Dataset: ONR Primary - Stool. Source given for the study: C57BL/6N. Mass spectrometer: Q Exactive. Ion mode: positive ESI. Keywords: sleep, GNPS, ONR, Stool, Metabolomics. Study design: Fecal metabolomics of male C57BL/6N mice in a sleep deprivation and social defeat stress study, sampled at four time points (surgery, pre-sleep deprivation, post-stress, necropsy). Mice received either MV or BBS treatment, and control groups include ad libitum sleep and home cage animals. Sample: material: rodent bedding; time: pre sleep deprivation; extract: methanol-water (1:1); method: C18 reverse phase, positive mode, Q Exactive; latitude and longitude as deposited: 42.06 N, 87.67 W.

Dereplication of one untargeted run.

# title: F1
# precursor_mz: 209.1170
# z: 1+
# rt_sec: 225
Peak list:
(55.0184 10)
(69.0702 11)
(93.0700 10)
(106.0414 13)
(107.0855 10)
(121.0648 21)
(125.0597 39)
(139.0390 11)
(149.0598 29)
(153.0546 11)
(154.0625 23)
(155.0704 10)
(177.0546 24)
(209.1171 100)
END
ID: The ion is C12H17O3+.
Possible structures for C12H16O3 [M+H]+ (probability): 4-methoxy-6-methyl-5-[(E)-pent-1-enyl]pyran-2-one, CCCC=Cc1c(OC)cc(=O)oc1C (0.08) | CC=CCCc1oc(=O)cc(OC)c1C (in silico) (0.05) | 6-hex-5-enyl-4-methoxypyran-2-one, C=CCCCCc1cc(OC)cc(=O)o1 (0.04) | CC=CCCc1cc(OC)c(C)c(=O)o1 (in silico) (0.03) | other (0.80)
Peak formulas, by exact mass: m/z 55.0184 C3H3O+ | m/z 69.0702 C5H9+ | m/z 93.0700 C7H9+ | m/z 106.0414 C7H6O+• | m/z 107.0855 C8H11+ | m/z 121.0648 C8H9O+ | m/z 125.0597 C7H9O2+ | m/z 139.0390 C7H7O3+ | m/z 149.0598 C9H9O2+ | m/z 153.0546 C8H9O3+ | m/z 154.0625 C8H10O3+• | m/z 155.0704 C8H11O3+ | m/z 209.1171 C12H17O3+ (precursor)

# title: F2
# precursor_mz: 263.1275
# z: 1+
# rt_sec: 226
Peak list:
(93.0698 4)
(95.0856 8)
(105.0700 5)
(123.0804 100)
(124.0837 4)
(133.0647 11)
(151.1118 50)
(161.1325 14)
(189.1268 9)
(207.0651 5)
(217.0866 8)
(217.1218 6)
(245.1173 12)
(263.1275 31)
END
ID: The ion is C15H19O4+.
Peak formulas, by exact mass: m/z 93.0698 C7H9+ | m/z 95.0856 C7H11+ | m/z 105.0700 C8H9+ | m/z 123.0804 C8H11O+ | m/z 133.0647 C9H9O+ | m/z 151.1118 C10H15O+ | m/z 161.1325 C12H17+ | m/z 189.1268 C13H17O+ | m/z 207.0651 C11H11O4+ | m/z 217.0866 C13H13O3+ | m/z 217.1218 C14H17O2+ | m/z 245.1173 C15H17O3+ | m/z 263.1275 C15H19O4+ (precursor)

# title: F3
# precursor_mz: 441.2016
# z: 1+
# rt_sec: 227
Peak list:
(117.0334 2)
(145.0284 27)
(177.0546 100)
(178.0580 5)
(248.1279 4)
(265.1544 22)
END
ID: Diferuloyl putrescine, C24H28N2O6, [M+H]+, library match (level 2). SMILES COc1cc(C=CC(=O)NCCCCNC(=O)C=Cc2ccc(O)c(OC)c2)ccc1O. (Benzenoids / Phenols).
Peak formulas, by exact mass: m/z 117.0334 C8H5O+ | m/z 145.0284 C9H5O2+ | m/z 177.0546 C10H9O3+ feruloyl acylium | m/z 248.1279 C14H18NO3+ (*CCCCNC(=O)C=Cc1ccc(O)c(OC)c1) | m/z 265.1544 C14H21N2O3+ (*NCCCCNC(=O)C=Cc1ccc(O)c(OC)c1)

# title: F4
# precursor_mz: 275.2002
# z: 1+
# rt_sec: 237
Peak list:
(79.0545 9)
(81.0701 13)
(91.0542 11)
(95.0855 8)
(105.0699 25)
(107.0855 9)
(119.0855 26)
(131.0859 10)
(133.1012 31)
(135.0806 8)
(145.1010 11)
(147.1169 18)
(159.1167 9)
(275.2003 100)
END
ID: The ion is C18H27O2+. Class: Fatty Acyls.
Peak formulas, by exact mass: m/z 79.0545 C6H7+ | m/z 81.0701 C6H9+ | m/z 91.0542 C7H7+ | m/z 95.0855 C7H11+ | m/z 105.0699 C8H9+ | m/z 107.0855 C8H11+ | m/z 119.0855 C9H11+ | m/z 131.0859 C10H11+ | m/z 133.1012 C10H13+ | m/z 135.0806 C9H11O+ | m/z 145.1010 C11H13+ | m/z 147.1169 C11H15+ | m/z 159.1167 C12H15+ | m/z 275.2003 C18H27O2+ (precursor)

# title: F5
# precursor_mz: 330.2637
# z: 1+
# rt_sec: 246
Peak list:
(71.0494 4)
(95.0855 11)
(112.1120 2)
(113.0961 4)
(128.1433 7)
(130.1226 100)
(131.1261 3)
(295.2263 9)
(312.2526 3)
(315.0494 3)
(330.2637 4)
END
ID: The ion is C18H36NO4+.
Peak formulas, by exact mass: m/z 95.0855 C7H11+ | m/z 128.1433 C8H18N+ | m/z 130.1226 C7H16NO+ | m/z 295.2263 C18H31O3+ | m/z 330.2637 C18H36NO4+ (precursor)

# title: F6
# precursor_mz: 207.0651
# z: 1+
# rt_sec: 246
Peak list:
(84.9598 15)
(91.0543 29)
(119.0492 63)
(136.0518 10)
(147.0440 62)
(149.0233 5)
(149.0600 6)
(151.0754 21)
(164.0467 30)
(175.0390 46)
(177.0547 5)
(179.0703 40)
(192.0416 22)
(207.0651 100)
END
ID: The ion is C11H11O4+.
Peak formulas, by exact mass: m/z 91.0543 C7H7+ | m/z 119.0492 C8H7O+ | m/z 136.0518 C8H8O2+• | m/z 147.0440 C9H7O2+ | m/z 149.0233 C8H5O3+ | m/z 149.0600 C9H9O2+ | m/z 151.0754 C9H11O2+ | m/z 164.0467 C9H8O3+• | m/z 175.0390 C10H7O3+ | m/z 177.0547 C10H9O3+ | m/z 179.0703 C10H11O3+ | m/z 192.0416 C10H8O4+• | m/z 207.0651 C11H11O4+ (precursor)

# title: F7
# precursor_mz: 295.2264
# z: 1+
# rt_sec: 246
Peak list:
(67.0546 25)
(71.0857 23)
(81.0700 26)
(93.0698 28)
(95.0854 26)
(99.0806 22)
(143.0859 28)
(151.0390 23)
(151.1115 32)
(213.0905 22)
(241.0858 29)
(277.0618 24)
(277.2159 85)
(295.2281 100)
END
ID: The ion is C18H31O3+.
Peak formulas, by exact mass: m/z 67.0546 C5H7+ | m/z 71.0857 C5H11+ | m/z 81.0700 C6H9+ | m/z 93.0698 C7H9+ | m/z 95.0854 C7H11+ | m/z 99.0806 C6H11O+ | m/z 143.0859 C11H11+ | m/z 151.1115 C10H15O+ | m/z 277.2159 C18H29O2+ | m/z 295.2281 C18H31O3+ (precursor)

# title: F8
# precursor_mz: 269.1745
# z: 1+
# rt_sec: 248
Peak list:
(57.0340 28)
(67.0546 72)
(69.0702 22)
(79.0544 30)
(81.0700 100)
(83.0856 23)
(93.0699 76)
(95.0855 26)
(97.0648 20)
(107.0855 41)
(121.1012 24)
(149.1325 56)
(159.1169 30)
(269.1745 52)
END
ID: The ion is C15H25O4+.
Peak formulas, by exact mass: m/z 57.0340 C3H5O+ | m/z 67.0546 C5H7+ | m/z 69.0702 C5H9+ | m/z 79.0544 C6H7+ | m/z 81.0700 C6H9+ | m/z 83.0856 C6H11+ | m/z 93.0699 C7H9+ | m/z 95.0855 C7H11+ | m/z 97.0648 C6H9O+ | m/z 107.0855 C8H11+ | m/z 121.1012 C9H13+ | m/z 149.1325 C11H17+ | m/z 159.1169 C12H15+ | m/z 269.1745 C15H25O4+ (precursor)

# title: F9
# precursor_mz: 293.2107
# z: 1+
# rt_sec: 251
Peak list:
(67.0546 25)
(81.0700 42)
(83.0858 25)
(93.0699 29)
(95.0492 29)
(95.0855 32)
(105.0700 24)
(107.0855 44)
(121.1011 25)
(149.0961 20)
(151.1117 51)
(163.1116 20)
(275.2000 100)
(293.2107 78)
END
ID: The ion is C18H29O3+. Class: Fatty Acyls.
Peak formulas, by exact mass: m/z 67.0546 C5H7+ | m/z 81.0700 C6H9+ | m/z 83.0858 C6H11+ | m/z 93.0699 C7H9+ | m/z 95.0492 C6H7O+ | m/z 95.0855 C7H11+ | m/z 105.0700 C8H9+ | m/z 107.0855 C8H11+ | m/z 121.1011 C9H13+ | m/z 149.0961 C10H13O+ | m/z 151.1117 C10H15O+ | m/z 163.1116 C11H15O+ | m/z 275.2000 C18H27O2+ | m/z 293.2107 C18H29O3+ (precursor)

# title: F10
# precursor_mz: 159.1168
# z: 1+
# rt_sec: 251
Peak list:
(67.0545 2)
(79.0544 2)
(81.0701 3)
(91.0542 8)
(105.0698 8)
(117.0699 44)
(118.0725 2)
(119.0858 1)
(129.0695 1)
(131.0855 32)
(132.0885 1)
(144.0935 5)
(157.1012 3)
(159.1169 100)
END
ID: The ion is C12H15+.
Peak formulas, by exact mass: m/z 67.0545 C5H7+ | m/z 79.0544 C6H7+ | m/z 81.0701 C6H9+ | m/z 91.0542 C7H7+ | m/z 105.0698 C8H9+ | m/z 117.0699 C9H9+ | m/z 131.0855 C10H11+ | m/z 144.0935 C11H12+• | m/z 159.1169 C12H15+ (precursor)

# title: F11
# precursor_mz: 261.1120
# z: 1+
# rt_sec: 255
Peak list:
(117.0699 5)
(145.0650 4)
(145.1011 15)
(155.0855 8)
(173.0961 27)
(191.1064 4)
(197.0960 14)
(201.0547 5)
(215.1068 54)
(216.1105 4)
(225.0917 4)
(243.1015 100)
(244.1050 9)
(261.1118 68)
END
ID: C15H17O4+; most likely C15H16O4 as [M+H]+. No structure assigned.
Peak formulas, by exact mass: m/z 117.0699 C9H9+ | m/z 145.0650 C10H9O+ | m/z 145.1011 C11H13+ | m/z 155.0855 C12H11+ | m/z 173.0961 C12H13O+ | m/z 191.1064 C12H15O2+ | m/z 197.0960 C14H13O+ | m/z 201.0547 C12H9O3+ | m/z 215.1068 C14H15O2+ | m/z 225.0917 C15H13O2+ | m/z 243.1015 C15H15O3+ | m/z 261.1118 C15H17O4+ (precursor)

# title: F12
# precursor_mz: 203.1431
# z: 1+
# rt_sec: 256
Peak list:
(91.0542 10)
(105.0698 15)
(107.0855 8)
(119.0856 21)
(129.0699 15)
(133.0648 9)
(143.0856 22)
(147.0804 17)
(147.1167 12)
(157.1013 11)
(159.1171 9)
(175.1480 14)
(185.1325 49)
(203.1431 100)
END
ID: The ion is C14H19O+.
Peak formulas, by exact mass: m/z 91.0542 C7H7+ | m/z 105.0698 C8H9+ | m/z 107.0855 C8H11+ | m/z 119.0856 C9H11+ | m/z 129.0699 C10H9+ | m/z 133.0648 C9H9O+ | m/z 143.0856 C11H11+ | m/z 147.0804 C10H11O+ | m/z 147.1167 C11H15+ | m/z 157.1013 C12H13+ | m/z 159.1171 C12H15+ | m/z 175.1480 C13H19+ | m/z 185.1325 C14H17+ | m/z 203.1431 C14H19O+ (precursor)

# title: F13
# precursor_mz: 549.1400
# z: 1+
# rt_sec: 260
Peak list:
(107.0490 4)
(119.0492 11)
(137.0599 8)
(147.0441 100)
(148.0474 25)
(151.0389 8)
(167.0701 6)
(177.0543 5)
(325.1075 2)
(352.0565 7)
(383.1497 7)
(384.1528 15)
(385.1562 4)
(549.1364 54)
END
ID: No confident match or formula.

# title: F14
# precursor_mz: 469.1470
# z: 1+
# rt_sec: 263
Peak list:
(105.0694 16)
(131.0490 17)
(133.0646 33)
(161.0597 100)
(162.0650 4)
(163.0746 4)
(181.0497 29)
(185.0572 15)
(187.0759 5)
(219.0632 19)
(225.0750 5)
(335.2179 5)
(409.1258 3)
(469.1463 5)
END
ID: Unassigned.

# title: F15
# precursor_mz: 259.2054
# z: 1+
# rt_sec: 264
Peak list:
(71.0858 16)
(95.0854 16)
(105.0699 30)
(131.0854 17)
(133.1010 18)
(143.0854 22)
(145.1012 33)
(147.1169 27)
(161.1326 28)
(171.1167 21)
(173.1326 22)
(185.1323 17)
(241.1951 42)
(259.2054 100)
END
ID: The ion is C18H27O+. Class: Fatty Acyls.
Peak formulas, by exact mass: m/z 71.0858 C5H11+ | m/z 95.0854 C7H11+ | m/z 105.0699 C8H9+ | m/z 131.0854 C10H11+ | m/z 133.1010 C10H13+ | m/z 143.0854 C11H11+ | m/z 145.1012 C11H13+ | m/z 147.1169 C11H15+ | m/z 161.1326 C12H17+ | m/z 171.1167 C13H15+ | m/z 173.1326 C13H17+ | m/z 185.1323 C14H17+ | m/z 241.1951 C18H25+ | m/z 259.2054 C18H27O+ (precursor)

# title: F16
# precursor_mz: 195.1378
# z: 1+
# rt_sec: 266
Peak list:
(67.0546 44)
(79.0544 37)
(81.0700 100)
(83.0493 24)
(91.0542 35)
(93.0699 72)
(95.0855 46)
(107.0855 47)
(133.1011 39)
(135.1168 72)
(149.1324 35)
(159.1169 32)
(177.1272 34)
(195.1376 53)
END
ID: The ion is C12H19O2+.
Peak formulas, by exact mass: m/z 67.0546 C5H7+ | m/z 79.0544 C6H7+ | m/z 81.0700 C6H9+ | m/z 83.0493 C5H7O+ | m/z 91.0542 C7H7+ | m/z 93.0699 C7H9+ | m/z 95.0855 C7H11+ | m/z 107.0855 C8H11+ | m/z 133.1011 C10H13+ | m/z 135.1168 C10H15+ | m/z 149.1324 C11H17+ | m/z 159.1169 C12H15+ | m/z 177.1272 C12H17O+ | m/z 195.1376 C12H19O2+ (precursor)

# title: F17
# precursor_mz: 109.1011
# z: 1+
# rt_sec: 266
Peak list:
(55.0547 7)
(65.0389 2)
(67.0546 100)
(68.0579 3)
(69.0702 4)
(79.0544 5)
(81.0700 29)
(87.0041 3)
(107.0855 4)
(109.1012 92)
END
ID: The ion is C8H13+.
Peak formulas, by exact mass: m/z 55.0547 C4H7+ | m/z 67.0546 C5H7+ | m/z 69.0702 C5H9+ | m/z 79.0544 C6H7+ | m/z 81.0700 C6H9+ | m/z 109.1012 C8H13+ (precursor)

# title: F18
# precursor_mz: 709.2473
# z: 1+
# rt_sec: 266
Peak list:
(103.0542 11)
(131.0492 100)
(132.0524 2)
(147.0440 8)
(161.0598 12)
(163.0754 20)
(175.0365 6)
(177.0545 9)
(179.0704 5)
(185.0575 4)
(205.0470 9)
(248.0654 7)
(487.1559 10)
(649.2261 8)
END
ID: No annotation.

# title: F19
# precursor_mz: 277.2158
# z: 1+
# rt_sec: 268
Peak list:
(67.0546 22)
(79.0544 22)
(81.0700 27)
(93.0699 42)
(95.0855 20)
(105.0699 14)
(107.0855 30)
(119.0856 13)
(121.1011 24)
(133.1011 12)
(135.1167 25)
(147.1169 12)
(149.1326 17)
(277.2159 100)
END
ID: The ion is C18H29O2+.
Peak formulas, by exact mass: m/z 67.0546 C5H7+ | m/z 79.0544 C6H7+ | m/z 81.0700 C6H9+ | m/z 93.0699 C7H9+ | m/z 95.0855 C7H11+ | m/z 105.0699 C8H9+ | m/z 107.0855 C8H11+ | m/z 119.0856 C9H11+ | m/z 121.1011 C9H13+ | m/z 133.1011 C10H13+ | m/z 135.1167 C10H15+ | m/z 147.1169 C11H15+ | m/z 149.1326 C11H17+ | m/z 277.2159 C18H29O2+ (precursor)

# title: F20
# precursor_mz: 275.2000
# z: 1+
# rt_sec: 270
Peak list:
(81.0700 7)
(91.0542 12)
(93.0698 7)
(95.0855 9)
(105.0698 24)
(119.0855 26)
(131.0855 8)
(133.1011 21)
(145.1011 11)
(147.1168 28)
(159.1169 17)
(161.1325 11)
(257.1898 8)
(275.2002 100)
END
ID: The ion is C18H27O2+. Class: Fatty Acyls.
Peak formulas, by exact mass: m/z 81.0700 C6H9+ | m/z 91.0542 C7H7+ | m/z 93.0698 C7H9+ | m/z 95.0855 C7H11+ | m/z 105.0698 C8H9+ | m/z 119.0855 C9H11+ | m/z 131.0855 C10H11+ | m/z 133.1011 C10H13+ | m/z 145.1011 C11H13+ | m/z 147.1168 C11H15+ | m/z 159.1169 C12H15+ | m/z 161.1325 C12H17+ | m/z 257.1898 C18H25O+ | m/z 275.2002 C18H27O2+ (precursor)

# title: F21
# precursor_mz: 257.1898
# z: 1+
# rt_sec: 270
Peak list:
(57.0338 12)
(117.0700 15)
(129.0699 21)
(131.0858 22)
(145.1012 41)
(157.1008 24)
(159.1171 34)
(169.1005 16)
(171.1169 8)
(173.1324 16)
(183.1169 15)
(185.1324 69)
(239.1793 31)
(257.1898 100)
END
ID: The ion is C18H25O+.
Peak formulas, by exact mass: m/z 57.0338 C3H5O+ | m/z 117.0700 C9H9+ | m/z 129.0699 C10H9+ | m/z 131.0858 C10H11+ | m/z 145.1012 C11H13+ | m/z 157.1008 C12H13+ | m/z 159.1171 C12H15+ | m/z 169.1005 C13H13+ | m/z 171.1169 C13H15+ | m/z 173.1324 C13H17+ | m/z 183.1169 C14H15+ | m/z 185.1324 C14H17+ | m/z 239.1793 C18H23+ | m/z 257.1898 C18H25O+ (precursor)

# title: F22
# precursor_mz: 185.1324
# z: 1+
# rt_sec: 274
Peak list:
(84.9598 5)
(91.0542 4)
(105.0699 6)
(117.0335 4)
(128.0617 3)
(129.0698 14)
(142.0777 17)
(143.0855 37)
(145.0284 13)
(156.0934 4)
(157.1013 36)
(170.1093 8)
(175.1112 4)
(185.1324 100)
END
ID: The ion is C14H17+. May be an in-source fragment of F21.
Peak formulas, by exact mass: m/z 91.0542 C7H7+ | m/z 105.0699 C8H9+ | m/z 129.0698 C10H9+ | m/z 142.0777 C11H10+• | m/z 143.0855 C11H11+ | m/z 156.0934 C12H12+• | m/z 157.1013 C12H13+ | m/z 170.1093 C13H14+• | m/z 185.1324 C14H17+ (precursor)

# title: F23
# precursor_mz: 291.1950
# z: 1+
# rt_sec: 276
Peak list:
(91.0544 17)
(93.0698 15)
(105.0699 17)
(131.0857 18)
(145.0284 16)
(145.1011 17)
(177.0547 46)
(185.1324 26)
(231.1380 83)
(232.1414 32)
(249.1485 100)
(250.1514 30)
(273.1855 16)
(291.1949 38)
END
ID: The ion is C18H27O3+.
Peak formulas, by exact mass: m/z 91.0544 C7H7+ | m/z 93.0698 C7H9+ | m/z 105.0699 C8H9+ | m/z 131.0857 C10H11+ | m/z 145.0284 C9H5O2+ | m/z 145.1011 C11H13+ | m/z 177.0547 C10H9O3+ | m/z 185.1324 C14H17+ | m/z 231.1380 C15H19O2+ | m/z 249.1485 C15H21O3+ | m/z 273.1855 C18H25O2+ | m/z 291.1949 C18H27O3+ (precursor)

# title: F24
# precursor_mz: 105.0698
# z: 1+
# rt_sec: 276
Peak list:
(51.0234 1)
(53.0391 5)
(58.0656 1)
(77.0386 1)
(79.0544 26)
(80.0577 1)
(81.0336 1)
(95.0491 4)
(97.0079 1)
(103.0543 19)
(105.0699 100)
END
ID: The ion is C8H9+.
Peak formulas, by exact mass: m/z 53.0391 C4H5+ | m/z 79.0544 C6H7+ | m/z 105.0699 C8H9+ (precursor)

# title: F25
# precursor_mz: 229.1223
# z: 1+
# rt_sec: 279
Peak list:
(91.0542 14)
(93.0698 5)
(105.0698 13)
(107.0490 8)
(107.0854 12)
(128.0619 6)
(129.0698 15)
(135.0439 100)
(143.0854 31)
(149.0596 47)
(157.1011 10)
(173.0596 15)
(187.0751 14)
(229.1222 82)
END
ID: The ion is C15H17O2+.
Peak formulas, by exact mass: m/z 91.0542 C7H7+ | m/z 93.0698 C7H9+ | m/z 105.0698 C8H9+ | m/z 107.0490 C7H7O+ | m/z 107.0854 C8H11+ | m/z 129.0698 C10H9+ | m/z 135.0439 C8H7O2+ | m/z 143.0854 C11H11+ | m/z 149.0596 C9H9O2+ | m/z 157.1011 C12H13+ | m/z 173.0596 C11H9O2+ | m/z 187.0751 C12H11O2+ | m/z 229.1222 C15H17O2+ (precursor)

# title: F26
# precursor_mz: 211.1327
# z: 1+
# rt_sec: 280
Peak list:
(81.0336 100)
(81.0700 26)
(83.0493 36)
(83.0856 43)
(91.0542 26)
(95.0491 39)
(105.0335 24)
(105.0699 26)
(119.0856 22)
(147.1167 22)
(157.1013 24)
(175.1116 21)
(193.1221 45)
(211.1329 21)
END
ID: The ion is C12H19O3+.
Possible structures for C12H18O3 [M+H]+ (probability): 2-furan-octanoic acid, O=C(O)CCCCCCCc1ccco1 (0.47) | other (0.53)
Peak formulas, by exact mass: m/z 81.0336 C5H5O+ | m/z 81.0700 C6H9+ | m/z 83.0493 C5H7O+ | m/z 83.0856 C6H11+ | m/z 91.0542 C7H7+ | m/z 95.0491 C6H7O+ | m/z 105.0335 C7H5O+ | m/z 105.0699 C8H9+ | m/z 119.0856 C9H11+ | m/z 147.1167 C11H15+ | m/z 157.1013 C12H13+ | m/z 175.1116 C12H15O+ | m/z 193.1221 C12H17O2+ | m/z 211.1329 C12H19O3+ (precursor)

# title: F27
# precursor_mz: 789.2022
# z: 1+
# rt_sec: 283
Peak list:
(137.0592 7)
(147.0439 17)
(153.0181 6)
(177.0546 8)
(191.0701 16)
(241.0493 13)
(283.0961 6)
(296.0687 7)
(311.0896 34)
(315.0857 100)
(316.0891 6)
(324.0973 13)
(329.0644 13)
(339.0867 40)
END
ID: No confident match or formula.

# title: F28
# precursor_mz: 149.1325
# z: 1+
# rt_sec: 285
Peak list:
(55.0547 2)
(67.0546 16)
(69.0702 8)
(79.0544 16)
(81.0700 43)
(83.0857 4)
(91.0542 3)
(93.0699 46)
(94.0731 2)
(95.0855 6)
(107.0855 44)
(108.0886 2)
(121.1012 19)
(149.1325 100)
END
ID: The ion is C11H17+.
Peak formulas, by exact mass: m/z 55.0547 C4H7+ | m/z 67.0546 C5H7+ | m/z 69.0702 C5H9+ | m/z 79.0544 C6H7+ | m/z 81.0700 C6H9+ | m/z 83.0857 C6H11+ | m/z 91.0542 C7H7+ | m/z 93.0699 C7H9+ | m/z 95.0855 C7H11+ | m/z 107.0855 C8H11+ | m/z 121.1012 C9H13+ | m/z 149.1325 C11H17+ (precursor)

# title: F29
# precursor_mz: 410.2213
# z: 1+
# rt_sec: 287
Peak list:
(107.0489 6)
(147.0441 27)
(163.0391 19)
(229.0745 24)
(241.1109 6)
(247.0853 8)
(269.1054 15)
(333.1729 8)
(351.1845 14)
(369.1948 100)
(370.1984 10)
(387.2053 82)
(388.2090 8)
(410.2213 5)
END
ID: No confident match or formula.

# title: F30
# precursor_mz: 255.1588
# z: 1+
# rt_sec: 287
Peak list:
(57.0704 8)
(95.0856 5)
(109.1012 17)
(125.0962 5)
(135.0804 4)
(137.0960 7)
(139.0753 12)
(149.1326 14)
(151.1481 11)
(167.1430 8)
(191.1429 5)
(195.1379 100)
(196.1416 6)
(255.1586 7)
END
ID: C14H23O4+; most likely C14H22O4 as [M+H]+. No structure assigned.
Peak formulas, by exact mass: m/z 57.0704 C4H9+ | m/z 95.0856 C7H11+ | m/z 109.1012 C8H13+ | m/z 125.0962 C8H13O+ | m/z 135.0804 C9H11O+ | m/z 137.0960 C9H13O+ | m/z 139.0753 C8H11O2+ | m/z 149.1326 C11H17+ | m/z 151.1481 C11H19+ | m/z 167.1430 C11H19O+ | m/z 191.1429 C13H19O+ | m/z 195.1379 C12H19O2+ | m/z 255.1586 C14H23O4+ (precursor)

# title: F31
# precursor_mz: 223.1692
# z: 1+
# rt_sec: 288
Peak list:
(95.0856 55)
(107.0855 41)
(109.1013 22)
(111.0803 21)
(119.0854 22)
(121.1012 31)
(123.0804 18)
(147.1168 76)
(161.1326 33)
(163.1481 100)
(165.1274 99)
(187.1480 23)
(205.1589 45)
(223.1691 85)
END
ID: The ion is C14H23O2+.
Peak formulas, by exact mass: m/z 95.0856 C7H11+ | m/z 107.0855 C8H11+ | m/z 109.1013 C8H13+ | m/z 111.0803 C7H11O+ | m/z 119.0854 C9H11+ | m/z 121.1012 C9H13+ | m/z 123.0804 C8H11O+ | m/z 147.1168 C11H15+ | m/z 161.1326 C12H17+ | m/z 163.1481 C12H19+ | m/z 165.1274 C11H17O+ | m/z 187.1480 C14H19+ | m/z 205.1589 C14H21O+ | m/z 223.1691 C14H23O2+ (precursor)

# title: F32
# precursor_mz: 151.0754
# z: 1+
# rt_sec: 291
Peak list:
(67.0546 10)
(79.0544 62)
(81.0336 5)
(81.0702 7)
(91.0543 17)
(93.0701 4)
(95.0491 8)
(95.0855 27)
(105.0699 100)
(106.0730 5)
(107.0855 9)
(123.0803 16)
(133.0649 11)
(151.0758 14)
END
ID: The ion is C9H11O2+.
Peak formulas, by exact mass: m/z 67.0546 C5H7+ | m/z 79.0544 C6H7+ | m/z 81.0336 C5H5O+ | m/z 81.0702 C6H9+ | m/z 91.0543 C7H7+ | m/z 95.0491 C6H7O+ | m/z 95.0855 C7H11+ | m/z 105.0699 C8H9+ | m/z 107.0855 C8H11+ | m/z 123.0803 C8H11O+ | m/z 133.0649 C9H9O+ | m/z 151.0758 C9H11O2+ (precursor)

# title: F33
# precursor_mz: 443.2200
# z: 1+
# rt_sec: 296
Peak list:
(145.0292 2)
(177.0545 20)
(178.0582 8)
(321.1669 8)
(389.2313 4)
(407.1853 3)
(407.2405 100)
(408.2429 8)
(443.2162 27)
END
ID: Unassigned.
